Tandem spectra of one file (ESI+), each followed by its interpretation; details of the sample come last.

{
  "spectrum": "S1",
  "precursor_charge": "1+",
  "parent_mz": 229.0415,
  "peak_list": [[144.044, 100, "C9H6NO+"], [229.042, 17, "C12H9N2OS+ (precursor)"], [86.005, 17, "C3H4NS+"], [116.049, 9, "C8H6N+"], [145.047, 8], [111.984, 4], [212.107, 3]]
}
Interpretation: Ion C12H9N2OS+, likely [M+H]+ of C12H8N2OS; structure open. Likely class: Indoles and derivatives. Estimated probability 1.00. Observed at 482 s.
Candidates for C12H8N2OS [M+H]+, with the chance of each: Indothiazinone, O=C(c1nccs1)c1c[nH]c2ccccc12 30% | O=C(c1cncs1)c1c[nH]c2ccccc12 (in silico) 6% | none of these 64%

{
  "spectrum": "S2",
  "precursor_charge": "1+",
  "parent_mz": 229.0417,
  "peak_list": [[144.044, 100, "C9H6NO+"], [86.005, 25, "C3H4NS+"], [229.042, 19, "C12H9N2OS+ (precursor)"], [145.048, 9], [116.049, 8, "C8H6N+"], [111.984, 3]]
}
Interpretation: Ion C12H9N2OS+, likely [M+H]+ of C12H8N2OS; structure open. Likely class: Indoles and derivatives. Estimated probability 1.00. Observed at 496 s.
Candidates for C12H8N2OS [M+H]+, with the chance of each: Indothiazinone, O=C(c1nccs1)c1c[nH]c2ccccc12 30% | O=C(c1cncs1)c1c[nH]c2ccccc12 (in silico) 6% | none of these 64%

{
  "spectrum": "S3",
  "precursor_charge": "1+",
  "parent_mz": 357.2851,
  "peak_list": [[357.287, 100, "C18H37N4O3+ (precursor)"], [158.093, 16, "C6H12N3O2+"], [116.071, 16, "C5H10NO2+"], [175.119, 11, "C6H15N4O2+"], [70.065, 10, "C4H8N+"], [112.087, 8, "C5H10N3+"], [130.097, 7, "C5H12N3O+"], [115.086, 5, "C5H11N2O+"]]
}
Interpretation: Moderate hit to Arg-C12:0, CCCCCCCCCCCC(=O)NC(CCCN=C(N)N)C(=O)O; C18H36N4O3 as [M+H]+. The formula is firmer than the structure. Chain, branch and double-bond positions are not determined. Observed at 544 s.

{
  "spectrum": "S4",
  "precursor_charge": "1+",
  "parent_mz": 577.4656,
  "peak_list": [[253.216, 100, "C16H29O2+"], [271.227, 49, "C16H31O3+"], [235.206, 23, "C16H27O+"], [289.237, 17, "C16H33O4+"], [254.219, 16], [217.196, 15, "C16H25+"], [97.101, 8, "C7H13+"], [272.231, 7], [95.085, 7, "C7H11+"], [111.116, 7, "C8H15+"]]
}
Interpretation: The ion is C32H65O8+. Estimated probability 1.00. Observed at 560 s.

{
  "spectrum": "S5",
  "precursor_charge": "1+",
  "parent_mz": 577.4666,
  "peak_list": [[253.217, 100, "C16H29O2+"], [271.227, 44, "C16H31O3+"], [235.206, 22, "C16H27O+"], [217.195, 19, "C16H25+"], [289.237, 12, "C16H33O4+"], [111.116, 11, "C8H15+"], [254.221, 11], [109.102, 9, "C8H13+"], [127.112, 8, "C8H15O+"], [95.086, 6, "C7H11+"]]
}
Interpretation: The ion is C32H65O8+. Estimated probability 1.00. Observed at 561 s.

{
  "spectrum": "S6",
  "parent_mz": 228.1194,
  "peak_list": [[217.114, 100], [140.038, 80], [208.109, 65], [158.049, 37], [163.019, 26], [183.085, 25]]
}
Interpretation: Unknown. Observed at 578 s.

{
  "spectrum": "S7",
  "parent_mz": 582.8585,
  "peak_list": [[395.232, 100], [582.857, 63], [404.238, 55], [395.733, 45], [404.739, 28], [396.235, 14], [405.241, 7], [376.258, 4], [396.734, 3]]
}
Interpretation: Not annotated. Observed at 579 s.

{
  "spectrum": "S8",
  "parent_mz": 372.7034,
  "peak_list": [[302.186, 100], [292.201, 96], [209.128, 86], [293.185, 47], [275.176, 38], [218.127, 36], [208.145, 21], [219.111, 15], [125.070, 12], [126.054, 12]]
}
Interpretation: Not annotated. Observed at 583 s.

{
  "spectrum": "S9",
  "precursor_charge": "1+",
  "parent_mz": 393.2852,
  "peak_list": [[376.259, 100, "C21H34N3O3+"], [377.262, 25], [302.186, 15], [292.203, 13, "C16H26N3O2+"], [293.186, 10, "C16H25N2O3+"], [209.127, 8, "C11H17N2O2+"], [275.173, 6, "C16H23N2O2+"], [218.129, 4, "C12H16N3O+"]]
}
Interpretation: The ion is C21H37N4O3+. Likely class: Benzene and substituted derivatives. Estimated probability 0.97. Observed at 584 s.

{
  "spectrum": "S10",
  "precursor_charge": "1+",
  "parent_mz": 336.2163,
  "peak_list": [[182.081, 100, "C9H12NO3+"], [136.076, 98, "C8H10NO+ tyrosine immonium"], [165.054, 33, "C9H9O3+"], [123.044, 20, "C7H7O2+"], [119.049, 14, "C8H7O+"], [147.043, 11, "C9H7O2+"], [183.085, 10], [336.217, 8, "C19H30NO4+ (precursor)"], [137.079, 7], [91.054, 7, "C7H7+ benzyl/tropylium"]]
}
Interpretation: [M+H]+ of C10:0 N-Acyl Tyrosine (C19H29NO4); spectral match. CCCCCCCCCC(=O)NC(Cc1ccc(O)cc1)C(=O)O. Observed at 587 s.

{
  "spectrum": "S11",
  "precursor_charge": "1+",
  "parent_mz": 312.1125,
  "peak_list": [[167.060, 100, "C11H7N2+"], [312.114, 65, "C20H14N3O+ (precursor)"], [185.071, 53, "C11H9N2O+"], [168.064, 9], [195.055, 9, "C12H7N2O+"], [213.068, 6, "C17H9+"], [186.074, 6], [140.049, 5, "C10H6N+"]]
}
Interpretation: Ion C20H14N3O+, likely [M+H]+ of C20H13N3O; structure open. Estimated probability 0.99. Observed at 604 s.
Candidates for C20H13N3O [M+H]+, with the chance of each: (1H-Indol-3-yl)(9H-pyrido[3,4-b]indol-1-yl)methanone, O=C(c1c[nH]c2ccccc12)c1nccc2c1[nH]c1ccccc12 50% | Marinoquinoline F, O=C(c1c[nH]c2ccccc12)c1nc2ccccc2c2cc[nH]c12 12% | none of these 38%

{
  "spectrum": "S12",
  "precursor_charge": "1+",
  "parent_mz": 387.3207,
  "peak_list": [[115.086, 100, "C5H11N2O+"], [387.322, 60, "C21H43N2O4+ (precursor)"], [70.065, 53, "C4H8N+"], [116.071, 32, "C5H10NO2+"], [369.310, 30, "C21H41N2O3+"], [119.049, 21], [351.300, 10, "C21H39N2O2+"], [370.311, 7], [97.077, 6], [133.097, 6, "C5H13N2O2+"]]
}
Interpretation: Level 3: C21H42N2O4 | [M+H]+ | 3-hydroxyhexadecanoyl ornithine or isomer | CCCCCCCCCCCCCC(O)CC(=O)NC(CCCN)C(=O)O The isomer (3-hydroxypentadecanoyl)lysine fits about as well. Observed at 621 s.

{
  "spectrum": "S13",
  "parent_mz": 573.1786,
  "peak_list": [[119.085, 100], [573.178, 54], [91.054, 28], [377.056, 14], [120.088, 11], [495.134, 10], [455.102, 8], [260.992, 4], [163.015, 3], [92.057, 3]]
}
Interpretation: No annotation. Observed at 622 s.

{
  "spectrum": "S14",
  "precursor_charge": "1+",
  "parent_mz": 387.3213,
  "peak_list": [[115.086, 100, "C5H11N2O+"], [387.321, 66, "C21H43N2O4+ (precursor)"], [70.065, 53, "C4H8N+"], [116.070, 43, "C5H10NO2+"], [119.049, 28, "C8H7O+"], [369.311, 26, "C21H41N2O3+"], [351.300, 10, "C21H39N2O2+"], [370.309, 10], [113.071, 7, "C5H9N2O+"], [133.097, 5, "C5H13N2O2+"]]
}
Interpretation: Ion C21H43N2O4+, likely [M+H]+ of C21H42N2O4; structure open. Likely class: Carboxylic acids and derivatives. Estimated probability 0.99. Observed at 623 s.

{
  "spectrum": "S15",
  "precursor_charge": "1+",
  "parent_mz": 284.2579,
  "peak_list": [[238.253, 100, "C16H32N+"], [284.258, 76, "C17H34NO2+ (precursor)"], [95.085, 23, "C7H11+"], [239.256, 15], [81.070, 13, "C6H9+"], [109.101, 10, "C8H13+"], [83.086, 8, "C6H11+"], [67.054, 5, "C5H7+"], [69.070, 4, "C5H9+"], [123.117, 4, "C9H15+"]]
}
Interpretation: Ion C17H34NO2+, likely [M+H]+ of C17H33NO2; structure open. Estimated probability 0.96. Observed at 633 s.
Candidates for C17H33NO2 [M+H]+, with the chance of each: CCCCCCCCCCCC1CCCC(C(=O)O)N1 (in silico) 9% | CCCCCCC=CCCCCCCCC(N)C(=O)O (in silico) 8% | 5-dodecylpyrrolidine-2-carboxylic acid, CCCCCCCCCCCCC1CCC(C(=O)O)N1 8% | none of these 75%

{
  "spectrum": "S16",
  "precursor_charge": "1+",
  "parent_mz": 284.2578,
  "peak_list": [[238.252, 100, "C16H32N+"], [284.258, 78, "C17H34NO2+ (precursor)"], [95.085, 27, "C7H11+"], [81.070, 19, "C6H9+"], [239.256, 19], [109.101, 11, "C8H13+"], [83.085, 10, "C6H11+"], [97.101, 5, "C7H13+"], [123.117, 5, "C9H15+"], [67.054, 4, "C5H7+"]]
}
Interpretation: Ion C17H34NO2+, likely [M+H]+ of C17H33NO2; structure open. Estimated probability 0.96. Observed at 636 s.
Candidates for C17H33NO2 [M+H]+, with the chance of each: CCCCCCCCCCCC1CCCC(C(=O)O)N1 (in silico) 9% | CCCCCCC=CCCCCCCCC(N)C(=O)O (in silico) 8% | 5-dodecylpyrrolidine-2-carboxylic acid, CCCCCCCCCCCCC1CCC(C(=O)O)N1 8% | none of these 75%

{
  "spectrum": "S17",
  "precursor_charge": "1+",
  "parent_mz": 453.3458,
  "peak_list": [[453.348, 100, "C29H45N2O2+ (precursor)"], [150.055, 38, "C8H8NO2+"], [134.060, 33, "C8H8NO+"], [95.086, 24, "C7H11+"], [435.337, 20, "C29H43N2O+"], [256.171, 13, "C17H22NO+"], [188.107, 8, "C12H14NO+"], [268.170, 7, "C18H22NO+"], [81.070, 7, "C6H9+"], [106.065, 6, "C7H8N+"]]
}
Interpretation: The ion is C29H45N2O2+. Estimated probability 0.98. Observed at 652 s.

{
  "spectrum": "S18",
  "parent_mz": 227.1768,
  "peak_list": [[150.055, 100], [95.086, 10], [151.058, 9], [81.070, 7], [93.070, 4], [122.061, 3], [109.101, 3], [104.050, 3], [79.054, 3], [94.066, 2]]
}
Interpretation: No confident match or formula. Observed at 653 s.

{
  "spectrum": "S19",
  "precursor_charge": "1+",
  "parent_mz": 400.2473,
  "peak_list": [[150.055, 100, "C8H8NO2+"], [382.238, 51, "C24H32NO3+"], [364.226, 38, "C24H30NO2+"], [134.060, 17, "C8H8NO+"], [400.249, 14, "C24H34NO4+ (precursor)"], [383.241, 10], [365.232, 8], [81.069, 7, "C6H9+"], [151.058, 7], [190.087, 6, "C11H12NO2+"]]
}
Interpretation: Ion C24H34NO4+, likely [M+H]+ of C24H33NO4; structure open. Estimated probability 0.88. Observed at 669 s.
Candidates for C24H33NO4 [M+H]+, with the chance of each: CC(=CCCC(C)=CCc1cc(C(=O)O)ccc1N)CCC=C(C)CCC(=O)O (in silico) 17% | none of these 83%

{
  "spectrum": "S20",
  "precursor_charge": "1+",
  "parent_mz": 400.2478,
  "peak_list": [[150.054, 100, "C8H8NO2+"], [382.237, 44, "C24H32NO3+"], [364.227, 30, "C24H30NO2+"], [134.060, 15, "C8H8NO+"], [400.247, 11, "C24H34NO4+ (precursor)"], [383.241, 10], [365.230, 8], [81.070, 8, "C6H9+"], [190.086, 7, "C11H12NO2+"], [85.064, 6, "C5H9O+"]]
}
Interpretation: Ion C24H34NO4+, likely [M+H]+ of C24H33NO4; structure open. Estimated probability 0.88. Observed at 671 s.
Candidates for C24H33NO4 [M+H]+, with the chance of each: CC(=CCCC(C)=CCc1cc(C(=O)O)ccc1N)CCC=C(C)CCC(=O)O (in silico) 17% | none of these 83%

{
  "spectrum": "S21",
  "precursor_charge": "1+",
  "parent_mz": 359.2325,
  "peak_list": [[188.070, 100, "C11H10NO2+"], [205.097, 78, "C11H13N2O2+"], [159.091, 52, "C10H11N2+ tryptophan immonium"], [146.060, 41, "C9H8NO+"], [189.073, 13], [130.065, 13, "C9H8N+ indolylmethyl (quinolinium)"], [132.080, 12, "C9H10N+"], [206.098, 12], [359.234, 12, "C21H31N2O3+ (precursor)"], [144.080, 11, "C10H10N+"]]
}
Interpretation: C21H30N2O3, seen as [M+H]+. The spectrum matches C10:0 N-Acyl Tryptophan, CCCCCCCCCC(=O)NC(Cc1c[nH]c2ccccc12)C(=O)O (MSI level 2). Observed at 671 s.

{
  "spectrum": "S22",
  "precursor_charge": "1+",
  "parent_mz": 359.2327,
  "peak_list": [[188.070, 100, "C11H10NO2+"], [205.097, 58, "C11H13N2O2+"], [146.060, 39, "C9H8NO+"], [159.091, 38, "C10H11N2+ tryptophan immonium"], [313.228, 10, "C20H29N2O+"], [189.074, 9], [132.081, 8, "C9H10N+"], [359.232, 8, "C21H31N2O3+ (precursor)"], [206.100, 8], [130.065, 7, "C9H8N+ indolylmethyl (quinolinium)"]]
}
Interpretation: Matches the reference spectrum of C10:0 N-Acyl Tryptophan. Formula C21H30N2O3, ion [M+H]+, structure CCCCCCCCCC(=O)NC(Cc1c[nH]c2ccccc12)C(=O)O. Observed at 674 s.

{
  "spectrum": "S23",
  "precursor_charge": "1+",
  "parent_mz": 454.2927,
  "peak_list": [[313.274, 100, "C19H37O3+"], [454.293, 35, "C21H45NO7P+ (precursor)"], [314.277, 19], [436.282, 17, "C21H43NO6P+"], [282.279, 14, "C18H36NO+"], [393.241, 6, "C19H38O6P+"], [216.063, 6], [95.086, 5, "C7H11+"], [98.985, 4], [155.011, 4]]
}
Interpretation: Level 3: LPE 16:0 | C21H44NO7P | [M+H]+. Observed at 703 s.

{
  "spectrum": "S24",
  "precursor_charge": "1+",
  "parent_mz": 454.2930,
  "peak_list": [[313.274, 100, "C19H37O3+"], [454.294, 30, "C21H45NO7P+ (precursor)"], [314.278, 20], [436.283, 16, "C21H43NO6P+"], [282.279, 16, "C18H36NO+"], [393.241, 8, "C19H38O6P+"], [98.985, 6, "H4O4P+"], [95.086, 6, "C7H11+"], [85.102, 5, "C6H13+"], [216.064, 5]]
}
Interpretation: LPE 16:0, C21H44NO7P, [M+H]+; lysophosphatidylethanolamine by its class-specific fragments. Observed at 706 s.

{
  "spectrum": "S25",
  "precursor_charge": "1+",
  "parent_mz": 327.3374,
  "peak_list": [[327.336, 100, "C20H43N2O+ (precursor)"], [72.081, 36, "C4H10N+"], [310.310, 31, "C20H40NO+"], [311.311, 8], [256.264, 6, "C16H34NO+"], [95.085, 5, "C7H11+"], [85.101, 4, "C6H13+"]]
}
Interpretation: [M+H]+ of C20H42N2O. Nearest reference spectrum palmitoylputrescine, CCCCCCCCCCCCCCCC(=O)NCCCCN; the fit is partial, so an isomer is as likely. Chain, branch and double-bond positions are not determined. (Lipids and lipid-like molecules / Fatty Acyls). Observed at 711 s.

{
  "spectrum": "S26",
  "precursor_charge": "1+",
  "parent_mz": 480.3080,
  "peak_list": [[339.288, 100, "C21H39O3+"], [480.306, 64, "C23H47NO7P+ (precursor)"], [462.297, 22, "C23H45NO6P+"], [340.290, 22], [308.294, 19, "C20H38NO+"], [83.085, 11, "C6H11+"], [95.085, 10, "C7H11+"], [81.069, 10, "C6H9+"], [216.063, 7], [98.984, 7, "H4O4P+"]]
}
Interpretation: Fragments are those of a lysophosphatidylethanolamine. Mass fits LPE 18:1, C23H46NO7P, as [M+H]+. Observed at 721 s.

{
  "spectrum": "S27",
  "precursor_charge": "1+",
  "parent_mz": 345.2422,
  "peak_list": [[345.243, 100, "C22H33O3+ (precursor)"], [121.101, 75, "C9H13+"], [107.086, 56, "C8H11+"], [95.086, 54, "C7H11+"], [327.232, 48, "C22H31O2+"], [93.070, 47, "C7H9+"], [81.070, 43, "C6H9+"], [317.248, 43, "C21H33O2+"], [109.101, 41, "C8H13+"], [119.086, 38, "C9H11+"]]
}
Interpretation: Level 3: related to the [M+H-H2O]+ ion of Agatholal, C=C1CCC2C(C)(C=O)CCCC2(C)C1CCC(C)=CCO, with +C2H2O2 (+58.0055 Da). Ion formula C22H33O3+. Treat the relationship as a lead only. Observed at 747 s.

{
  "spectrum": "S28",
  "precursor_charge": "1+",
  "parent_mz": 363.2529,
  "peak_list": [[345.242, 100, "C22H33O3+"], [317.248, 72, "C21H33O2+"], [121.101, 43, "C9H13+"], [327.232, 39, "C22H31O2+"], [95.085, 33, "C7H11+"], [109.101, 33, "C8H13+"], [119.086, 28, "C9H11+"], [346.248, 26], [107.086, 26, "C8H11+"], [135.117, 24, "C10H15+"]]
}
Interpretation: The ion is C22H35O4+. Estimated probability 0.99. Observed at 748 s.

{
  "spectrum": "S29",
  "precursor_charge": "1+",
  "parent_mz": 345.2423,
  "peak_list": [[345.242, 100, "C22H33O3+ (precursor)"], [121.101, 65, "C9H13+"], [107.086, 52, "C8H11+"], [109.101, 44, "C8H13+"], [95.086, 43, "C7H11+"], [327.232, 43, "C22H31O2+"], [93.070, 41, "C7H9+"], [81.070, 37, "C6H9+"], [317.248, 36], [135.117, 31, "C10H15+"]]
}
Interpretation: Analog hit: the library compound | CC(C(=O)O)C1CCC2(C)C3C(=O)C=C4C(CCC(=O)C4(C)C)C3(C)CCC12C | [M+H]+ | delta -56.0262 | -C3H4O. Ion C22H33O3+, neutral C22H32O3. Treat the relationship as a lead only. Possibly an in-source product of S28. Observed at 749 s.

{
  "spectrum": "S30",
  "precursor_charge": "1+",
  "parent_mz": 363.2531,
  "peak_list": [[345.243, 100, "C22H33O3+"], [317.248, 55, "C21H33O2+"], [109.101, 46, "C8H13+"], [327.232, 45, "C22H31O2+"], [107.086, 43, "C8H11+"], [95.086, 41, "C7H11+"], [121.101, 39, "C9H13+"], [81.070, 31, "C6H9+"], [147.118, 29, "C11H15+"], [135.117, 27, "C10H15+"]]
}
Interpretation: The ion is C22H35O4+. Estimated probability 0.99. Observed at 750 s.

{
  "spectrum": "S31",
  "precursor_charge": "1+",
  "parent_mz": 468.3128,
  "peak_list": [[150.055, 100, "C8H8NO2+"], [450.299, 41, "C29H40NO3+"], [432.289, 34, "C29H38NO2+"], [134.060, 18, "C8H8NO+"], [451.303, 13], [81.070, 11, "C6H9+"], [433.292, 11], [468.311, 10, "C29H42NO4+ (precursor)"], [151.059, 8], [190.086, 8, "C11H12NO2+"]]
}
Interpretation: Ion C29H42NO4+, likely [M+H]+ of C29H41NO4; structure open. Likely class: Prenol lipids. Estimated probability 0.91. Observed at 794 s.
Candidates for C29H41NO4 [M+H]+, with the chance of each: Xanthomonic acid, CC(=CCCC(C)=CCc1cc(C(=O)O)ccc1N)CCC=C(C)CCC=C(C)CCC(=O)O 48% | none of these 52%

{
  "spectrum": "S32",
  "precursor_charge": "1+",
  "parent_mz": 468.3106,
  "peak_list": [[150.055, 100, "C8H8NO2+"], [450.301, 77, "C29H40NO3+"], [432.290, 66, "C29H38NO2+"], [134.060, 24, "C8H8NO+"], [451.304, 24], [468.311, 21, "C29H42NO4+ (precursor)"], [433.294, 20], [81.070, 15, "C6H9+"], [151.059, 11], [106.066, 11, "C7H8N+"]]
}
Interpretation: Ion C29H42NO4+, likely [M+H]+ of C29H41NO4; structure open. Likely class: Prenol lipids. Estimated probability 0.91. Observed at 796 s.
Candidates for C29H41NO4 [M+H]+, with the chance of each: Xanthomonic acid, CC(=CCCC(C)=CCc1cc(C(=O)O)ccc1N)CCC=C(C)CCC=C(C)CCC(=O)O 48% | none of these 52%

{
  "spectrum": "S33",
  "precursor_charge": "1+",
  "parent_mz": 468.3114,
  "peak_list": [[150.055, 100, "C8H8NO2+"], [450.301, 34, "C29H40NO3+"], [432.290, 21, "C29H38NO2+"], [134.060, 12, "C8H8NO+"], [451.302, 10], [468.311, 9, "C29H42NO4+ (precursor)"], [81.070, 9, "C6H9+"], [433.291, 9], [106.065, 7, "C7H8N+"], [151.058, 7]]
}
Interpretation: Ion C29H42NO4+, likely [M+H]+ of C29H41NO4; structure open. Likely class: Prenol lipids. Estimated probability 0.90. Observed at 809 s.
Candidates for C29H41NO4 [M+H]+, with the chance of each: Xanthomonic acid, CC(=CCCC(C)=CCc1cc(C(=O)O)ccc1N)CCC=C(C)CCC=C(C)CCC(=O)O 48% | none of these 52%

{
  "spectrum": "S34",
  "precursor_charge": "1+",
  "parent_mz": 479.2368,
  "peak_list": [[479.237, 100, "C22H36N2NaO8+ (precursor)"], [263.126, 44], [141.016, 26], [123.117, 21, "C9H15+"], [310.126, 15], [432.236, 14], [81.071, 8, "C6H9+"], [265.104, 5], [264.129, 5], [385.234, 5]]
}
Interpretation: Ion C22H36N2NaO8+, likely [M+Na]+ of C22H36N2O8; structure open. Estimated probability 0.93. Observed at 821 s.

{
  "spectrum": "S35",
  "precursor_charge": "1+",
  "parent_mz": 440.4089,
  "peak_list": [[440.409, 100, "C27H54NO3+ (precursor)"], [283.263, 45, "C18H35O2+"], [340.320, 24, "C21H42NO2+"], [102.091, 23, "C5H12NO+"], [341.323, 8], [85.065, 5, "C5H9O+"], [84.081, 5, "C5H10N+"]]
}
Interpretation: Ion C27H54NO3+, likely [M+H]+ of C27H53NO3; structure open. Likely class: Fatty Acyls. Estimated probability 0.93. Observed at 823 s.
Candidates for C27H53NO3 [M+H]+, with the chance of each: CCCCCCCCCCCCCCCC(=O)OCCN1C(C)(C)CC(O)CC1(C)C (in silico) 21% | none of these 79%

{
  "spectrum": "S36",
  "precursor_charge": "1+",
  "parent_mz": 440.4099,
  "peak_list": [[440.410, 100, "C27H54NO3+ (precursor)"], [283.264, 71, "C18H35O2+"], [340.321, 36, "C21H42NO2+"], [102.091, 30, "C5H12NO+"], [85.065, 15, "C5H9O+"], [284.269, 11], [81.070, 5, "C6H9+"], [123.117, 5, "C9H15+"], [95.086, 5, "C7H11+"], [84.082, 5, "C5H10N+"]]
}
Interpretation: Ion C27H54NO3+, likely [M+H]+ of C27H53NO3; structure open. Estimated probability 0.95. Observed at 825 s.
Candidates for C27H53NO3 [M+H]+, with the chance of each: CCCCCCCCCCCCCCCC(=O)OCCN1C(C)(C)CC(O)CC1(C)C (in silico) 20% | none of these 80%

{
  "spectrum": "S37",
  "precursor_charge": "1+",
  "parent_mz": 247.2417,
  "peak_list": [[247.242, 100, "C18H31+ (precursor)"], [95.085, 44, "C7H11+"], [107.085, 38, "C8H11+"], [109.101, 32, "C8H13+"], [163.148, 28, "C12H19+"], [121.101, 27, "C9H13+"], [149.133, 26, "C11H17+"], [123.117, 23, "C9H15+"], [93.069, 23, "C7H9+"], [191.180, 23, "C14H23+"]]
}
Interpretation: The ion is C18H31+. Estimated probability 1.00. Observed at 882 s.
Candidates, with the chance of each: octadeca-7,9,12-trien-6-ol, CCCCCC=CCC=CC=CC(O)CCCCC as [M+H-H2O]+ 18% | 6S,7R-Epoxy-3Z,9Z-octadecadiene, CCC=CCC1OC1CC=CCCCCCCCC as [M+H-H2O]+ 5% | octadeca-3,6,9,12-tetraene, CCC=CCC=CCC=CCC=CCCCCC as [M+H]+ 5% | none of these 72%

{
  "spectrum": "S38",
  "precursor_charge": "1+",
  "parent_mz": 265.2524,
  "peak_list": [[95.086, 100, "C7H11+"], [137.132, 95, "C10H17+"], [81.070, 74, "C6H9+"], [109.101, 53, "C8H13+"], [247.242, 48, "C18H31+"], [265.253, 45, "C18H33O+ (precursor)"], [123.117, 40, "C9H15+"], [107.086, 26, "C8H11+"], [135.117, 24, "C10H15+"], [191.180, 23, "C14H23+"]]
}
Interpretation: The ion is C18H33O+. Estimated probability 1.00. Observed at 883 s.

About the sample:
Source: Burkholderia
Mass spectrometer: impact
This injection: time: 24 h; strain: Burkholderia thailandensis E264; medium: LB; extract: ethyl acetate
Data set: Burkholderia trimethoprim LB
Repository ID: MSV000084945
